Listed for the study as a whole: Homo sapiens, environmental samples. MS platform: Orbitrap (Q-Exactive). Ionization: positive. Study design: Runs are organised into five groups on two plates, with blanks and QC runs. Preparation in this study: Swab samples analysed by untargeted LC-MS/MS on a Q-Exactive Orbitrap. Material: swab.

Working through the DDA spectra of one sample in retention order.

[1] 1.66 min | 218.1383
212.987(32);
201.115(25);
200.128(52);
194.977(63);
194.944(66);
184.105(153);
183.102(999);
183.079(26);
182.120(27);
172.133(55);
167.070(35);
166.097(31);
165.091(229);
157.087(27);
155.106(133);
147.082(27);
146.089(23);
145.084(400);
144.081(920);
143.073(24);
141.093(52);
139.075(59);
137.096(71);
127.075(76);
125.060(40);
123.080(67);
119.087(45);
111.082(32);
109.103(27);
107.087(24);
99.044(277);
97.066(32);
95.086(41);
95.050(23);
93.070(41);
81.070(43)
C10H20NO4+; most likely C10H16O4 as [M+NH4]+. No structure assigned. Confidence 0.91.
Assigned peaks: 81.070 C6H9+; 93.070 C7H9+; 95.086 C7H11+; 99.044 C5H7O2+; 123.080 C8H11O+; 127.075 C7H11O2+; 137.096 C9H13O+; 139.075 C8H11O2+; 155.106 C9H15O2+; 165.091 C10H13O2+; 172.133 C9H18NO2+; 183.102 C10H15O3+; 200.128 C10H18NO3+
Structure candidates for C10H16O4 [M+NH4]+, most likely first: 44% 6,9-dioxo-decanoic acid, CC(=O)CCC(=O)CCCCC(=O)O; 56% not listed

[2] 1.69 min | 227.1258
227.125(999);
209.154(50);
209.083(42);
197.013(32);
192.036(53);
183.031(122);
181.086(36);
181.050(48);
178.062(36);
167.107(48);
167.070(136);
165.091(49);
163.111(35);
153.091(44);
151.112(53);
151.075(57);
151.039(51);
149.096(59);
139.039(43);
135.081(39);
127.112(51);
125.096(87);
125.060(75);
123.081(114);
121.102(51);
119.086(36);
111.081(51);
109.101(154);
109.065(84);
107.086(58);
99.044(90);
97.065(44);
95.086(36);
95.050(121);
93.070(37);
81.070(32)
Ion formula C10H20NaO4+; adduct and structure open. Possibly formed in the source. Confidence 0.96.
Assigned peaks: 81.070 C6H9+; 93.070 C7H9+; 95.050 C6H7O+; 95.086 C7H11+; 97.065 C6H9O+; 99.044 C5H7O2+; 107.086 C8H11+; 109.065 C7H9O+; 109.101 C8H13+; 111.081 C7H11O+; 119.086 C9H11+; 121.102 C9H13+; 123.081 C8H11O+; 125.060 C7H9O2+; 125.096 C8H13O+; 127.112 C8H15O+; 135.081 C9H11O+; 149.096 C10H13O+; 151.112 C10H15O+; 153.091 C9H13O2+; 167.107 C10H15O2+; 227.125 C10H20NaO4+ (precursor)

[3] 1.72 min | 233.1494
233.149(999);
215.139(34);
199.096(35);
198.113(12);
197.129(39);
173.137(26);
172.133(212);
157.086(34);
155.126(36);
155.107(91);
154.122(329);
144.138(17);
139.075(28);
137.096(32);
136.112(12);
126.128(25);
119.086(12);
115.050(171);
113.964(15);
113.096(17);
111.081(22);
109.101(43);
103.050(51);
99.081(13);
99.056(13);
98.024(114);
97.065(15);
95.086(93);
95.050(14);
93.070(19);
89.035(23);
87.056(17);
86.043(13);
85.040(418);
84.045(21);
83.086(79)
Ion formula C10H21N2O4+; adduct and structure open. Confidence 0.99.
Assigned peaks: 83.086 C6H11+; 84.045 C4H6NO+; 85.040 C3H5N2O+; 87.056 C3H7N2O+; 89.035 C2H5N2O2+; 93.070 C7H9+; 95.086 C7H11+; 98.024 C4H4NO2+; 103.050 C3H7N2O2+; 109.101 C8H13+; 111.081 C7H11O+; 113.096 C7H13O+; 115.050 C4H7N2O2+; 126.128 C8H16N+; 137.096 C9H13O+; 139.075 C8H11O2+; 144.138 C8H18NO+; 154.122 C9H16NO+; 155.107 C9H15O2+; 157.086 C8H13O3+; 172.133 C9H18NO2+; 197.129 C10H17N2O2+; 215.139 C10H19N2O3+; 233.149 C10H21N2O4+ (precursor)
